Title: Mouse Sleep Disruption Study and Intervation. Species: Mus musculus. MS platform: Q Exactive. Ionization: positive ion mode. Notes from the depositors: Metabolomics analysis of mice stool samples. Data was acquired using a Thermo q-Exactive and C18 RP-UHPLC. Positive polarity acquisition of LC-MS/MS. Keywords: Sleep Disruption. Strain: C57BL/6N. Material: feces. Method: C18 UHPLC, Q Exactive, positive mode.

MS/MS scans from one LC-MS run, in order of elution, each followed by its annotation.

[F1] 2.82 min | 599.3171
(70.0655 37) C4H8N+; (72.0811 14) C4H10N+; (86.0966 48) C5H12N+; (120.0810 12); (215.1394 11) C10H19N2O3+; (339.1644 100); (340.1674 15); (486.2327 63); (487.2354 17); (599.3170 87) precursor
ID: C28H44N6NaO7+; most likely C28H44N6O7 as [M+Na]+. No structure assigned. Class: Polypeptides. Confidence 0.95.

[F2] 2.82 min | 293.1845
(86.0966 30) C5H12N+; (120.0809 100); (121.0843 9); (139.0755 5) C8H11O2+; (146.1177 35) C7H16NO2+; (233.1651 5) C14H21N2O+ (loss of C2H4O2); (293.1844 5) precursor
ID: C16H25N2O3+; most likely C16H24N2O3 as [M+H]+. No structure assigned. Class: Carboxylic acids and derivatives. Confidence 0.98.
Candidates for C16H24N2O3 [M+H]+, with the chance of each: COC(=O)C(CC(C)C)NC(=O)C(N)Cc1ccccc1 (0.46); COC(=O)C(Cc1ccccc1)NC(=O)C(N)CC(C)C (0.07); CCC(C)C(NC(=O)C(N)Cc1ccccc1)C(=O)OC (in silico) (0.03); none of these (0.44)

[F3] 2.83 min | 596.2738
(70.0655 62) C4H8N+; (72.0811 23) C4H10N+; (86.0966 100) C5H12N+; (104.0529 28) C4H10NS+; (120.0809 40); (143.1180 96) C7H15N2O+; (166.0865 34) C9H12NO2+; (171.1130 63) C8H15N2O2+; (215.1393 34) C10H19N2O3+; (300.1548 29)
ID: C27H42N5O8S+; most likely C27H41N5O8S as [M+H]+. No structure assigned. Confidence 0.98.
Candidates for C27H41N5O8S [M+H]+, with the chance of each: CCC(C)C(NC(=O)CN)C(=O)NC(CCC(=O)O)C(=O)NC(CCSC)C(=O)NC(Cc1ccccc1)C(=O)O (in silico) (0.12); none of these (0.88)

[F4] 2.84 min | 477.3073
(70.0655 20) C4H8N+; (72.0812 100) C4H10N+; (86.0966 90) C5H12N+; (120.0809 17); (166.0865 21) C9H12NO2+; (185.1651 68) C10H21N2O+; (213.1600 62) C11H21N2O2+; (214.1635 9); (265.1547 42) C14H21N2O3+; (477.3059 12) precursor
ID: C25H41N4O5+; most likely C25H40N4O5 as [M+H]+. No structure assigned. Class: Polypeptides. Confidence 0.98.
Candidates for C25H40N4O5 [M+H]+, with the chance of each: CCC(C)C(N)C(=O)NC(C(=O)NC(C(=O)NC(Cc1ccccc1)C(=O)O)C(C)C)C(C)C (in silico) (0.19); CC(C)CC(N)C(=O)NC(C(=O)NC(C(=O)NC(Cc1ccccc1)C(=O)O)C(C)C)C(C)C (in silico) (0.03); none of these (0.78)

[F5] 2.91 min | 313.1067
(107.0493 24) C7H7O+; (120.0809 9); (221.0965 15) C16H13O+ (loss of C2H4O4); (249.0911 33) C17H13O2+ (loss of CH2O2 + H2O); (267.1015 48) C17H15O3+ (loss of CH2O2); (268.1049 10); (277.0858 27) C18H13O3+ (loss of 2 H2O); (295.0961 100) C18H15O4+ (loss of H2O); (296.0994 22); (313.1068 10) precursor
ID: Composition C18H17O5+; not identified further. Confidence 1.00.

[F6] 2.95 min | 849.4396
(70.0655 82) C4H8N+; (86.0966 60) C5H12N+; (120.0808 34); (141.1023 48) C7H13N2O+; (169.0975 100) C8H13N2O2+; (173.1286 68) C8H17N2O2+; (201.1234 36) C9H17N2O3+; (282.1812 24) C14H24N3O3+; (316.1497 28) C13H22N3O6+; (387.2244 50)
ID: C39H61N8O13+; most likely C39H60N8O13 as [M+H]+. No structure assigned. Class: Polypeptides. Confidence 0.95.

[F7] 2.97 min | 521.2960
(70.0655 10) C4H8N+; (86.0966 100) C5H12N+; (120.0809 29); (136.0758 7) C8H10NO+; (215.1393 13) C10H19N2O3+; (243.1337 13) C11H19N2O4+; (245.1861 9) C12H25N2O3+; (249.1234 14) C13H17N2O3+; (277.1186 10) C14H17N2O4+; (279.1700 10) C15H23N2O3+
ID: Composition C26H41N4O7+; not identified further. Confidence 0.93.

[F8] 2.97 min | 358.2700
(70.0655 9) C4H8N+; (72.0811 30) C4H10N+; (84.0811 7) C5H10N+; (86.0966 100) C5H12N+; (146.1177 27) C7H16NO2+; (180.0810 7) C13H10N+; (185.1650 53) C10H21N2O+; (213.1599 22) C11H21N2O2+; (286.1797 6); (342.1702 20)
ID: C18H36N3O4+; most likely C18H35N3O4 as [M+H]+. No structure assigned. Class: Polypeptides. Confidence 0.94.

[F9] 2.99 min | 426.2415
(70.0655 17) C4H8N+; (72.0812 9) C4H10N+; (84.0809 10) C5H10N+; (86.0966 100) C5H12N+; (120.0809 91); (166.0864 7) C9H12NO2+; (233.1650 48) C14H21N2O+; (234.1681 7); (261.1594 18) C15H21N2O2+; (313.1544 12) C18H21N2O3+
ID: C24H32N3O4+; most likely C24H31N3O4 as [M+H]+. No structure assigned. Class: Polypeptides. Confidence 1.00.
Candidates for C24H31N3O4 [M+H]+, with the chance of each: Ile-Phe-Phe, CCC(C)C(N)C(=O)NC(Cc1ccccc1)C(=O)NC(Cc1ccccc1)C(=O)O (0.44); Leu-Phe-Phe, CC(C)CC(N)C(=O)NC(Cc1ccccc1)C(=O)NC(Cc1ccccc1)C(=O)O (0.09); none of these (0.47)

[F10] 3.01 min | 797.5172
(70.0655 49) C4H8N+; (72.0811 20) C4H10N+; (84.0810 8) C5H10N+; (86.0966 100) C5H12N+; (120.0809 11); (157.1338 15) C8H17N2O+; (185.1287 26) C9H17N2O2+; (185.1647 8) C10H21N2O+; (229.1548 32) C11H21N2O3+; (298.2118 14) C15H28N3O3+
ID: C38H69N8O10+; most likely C38H68N8O10 as [M+H]+. No structure assigned. Confidence 0.91.

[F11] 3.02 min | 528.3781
(70.0655 61) C4H8N+; (72.0812 31) C4H10N+; (84.0810 11) C5H10N+; (86.0966 100) C5H12N+; (120.0812 16); (157.1339 20) C8H17N2O+; (185.1287 34) C9H17N2O2+; (185.1647 12) C10H21N2O+; (284.1965 21) C14H26N3O3+; (302.1494 18)
ID: C26H50N5O6+; most likely C26H49N5O6 as [M+H]+. No structure assigned. Confidence 0.98.

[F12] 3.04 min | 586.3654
(70.0655 70) C4H8N+; (86.0966 54) C5H12N+; (199.1807 25) C11H23N2O+; (227.1758 29) C12H23N2O2+; (247.1113 100); (248.1145 11); (360.1951 4) C16H30N3O4S+
ID: C28H52N5O6S+; most likely C28H51N5O6S as [M+H]+. No structure assigned. Class: Polypeptides. Confidence 0.99.

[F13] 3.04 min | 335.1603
(86.0966 6) C5H12N+; (229.1340 10) C14H17N2O+; (243.1127 8) C14H15N2O2+ (loss of C3H8O3); (257.1285 100) C15H17N2O2+ (loss of C2H6O3); (258.1320 17); (259.1443 5) C15H19N2O2+ (loss of C2H4O3); (285.1232 45) C16H17N2O3+ (loss of CH6O2); (286.1261 9); (303.1335 60) C16H19N2O4+ (loss of CH4O); (304.1367 12)
ID: C17H23N2O5+; most likely C17H22N2O5 as [M+H]+. No structure assigned. Confidence 0.99.

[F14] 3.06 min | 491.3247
(70.0655 23) C4H8N+; (72.0811 35) C4H10N+; (86.0966 100) C5H12N+; (120.0809 43); (185.1651 19) C10H21N2O+; (199.1807 14) C11H23N2O+; (213.1599 16) C11H21N2O2+; (233.1650 21) C14H21N2O+; (261.1599 13) C15H21N2O2+; (279.1702 12) C15H23N2O3+
ID: C26H43N4O5+; most likely C26H42N4O5 as [M+H]+. No structure assigned. Confidence 0.98.

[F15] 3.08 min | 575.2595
(70.0655 100) C4H8N+; (72.0811 21) C4H10N+; (84.0809 12) C5H10N+; (86.0966 60) C5H12N+; (120.0810 26); (159.0919 15) C10H11N2+; (229.1547 13) C11H21N2O3+; (263.1389 11) C14H19N2O3+; (302.1497 51) C16H20N3O3+; (303.1511 11)
ID: Composition C30H35N6O6+; not identified further. Class: Polypeptides. Confidence 0.98.

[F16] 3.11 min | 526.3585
(70.0656 82) C4H8N+; (72.0812 17) C4H10N+; (86.0967 84) C5H12N+; (89.0599 23); (120.0809 33); (133.0863 13); (157.1338 15) C8H17N2O+; (185.1286 21) C9H17N2O2+; (221.1286 14) C12H17N2O2+; (229.1550 100) C11H21N2O3+
ID: C26H48N5O6+; most likely C26H47N5O6 as [M+H]+. No structure assigned. Confidence 0.91.

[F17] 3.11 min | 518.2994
(86.0966 90) C5H12N+; (104.1071 18) C5H14NO+; (115.0504 28) C4H7N2O2+; (132.0809 28) C9H10N+; (159.0920 14) C10H11N2+; (187.0869 43) C11H11N2O+; (245.1863 29) C12H25N2O3+; (246.1239 61) C13H16N3O2+; (274.1186 100) C14H16N3O3+; (275.1217 15)
ID: C26H40N5O6+; most likely C26H39N5O6 as [M+H]+. No structure assigned. Class: Polypeptides. Confidence 1.00.

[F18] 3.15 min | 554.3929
(70.0655 78) C4H8N+; (72.0811 13) C4H10N+; (86.0966 76) C5H12N+; (120.0808 24); (159.0919 19) C10H11N2+; (187.1443 35) C9H19N2O2+; (199.1806 24) C11H23N2O+; (215.1393 100) C10H19N2O3+; (227.1757 25) C12H23N2O2+; (229.1548 55) C11H21N2O3+
ID: C28H52N5O6+; most likely C28H51N5O6 as [M+H]+. No structure assigned. Class: Polypeptides. Confidence 0.96.

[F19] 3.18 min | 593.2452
(70.0655 60) C4H8N+; (72.0811 22) C4H10N+; (86.0966 98) C5H12N+; (120.0809 44); (159.0920 100) C10H11N2+; (187.0865 27) C11H11N2O+; (319.1113 35); (343.1656 23); (344.1719 68); (345.1767 73)
ID: Formula C33H34F2N2O6 ([M+H]+), rings plus double bonds: 17. No structure assigned.

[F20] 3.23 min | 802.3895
(70.0655 100) C4H8N+; (86.0966 48) C5H12N+; (120.0806 17); (125.0711 35) C6H9N2O+; (159.0921 32) C10H11N2+; (228.1343 32) C10H18N3O3+; (229.1181 22) C10H17N2O4+; (256.1447 29) C15H18N3O+; (284.1393 44) C16H18N3O2+; (529.2781 24)
ID: C40H52N9O9+; most likely C40H51N9O9 as [M+H]+. No structure assigned. Confidence 0.91.
Candidates for C40H51N9O9 [M+H]+, with the chance of each: CC(C)C(NC(=O)C(CCC(N)=O)NC(=O)C(Cc1c[nH]c2ccccc12)NC(=O)C1CCCN1C(=O)C(Cc1c[nH]c2ccccc12)NC(=O)C(N)CO)C(=O)O (in silico) (0.12); none of these (0.88)
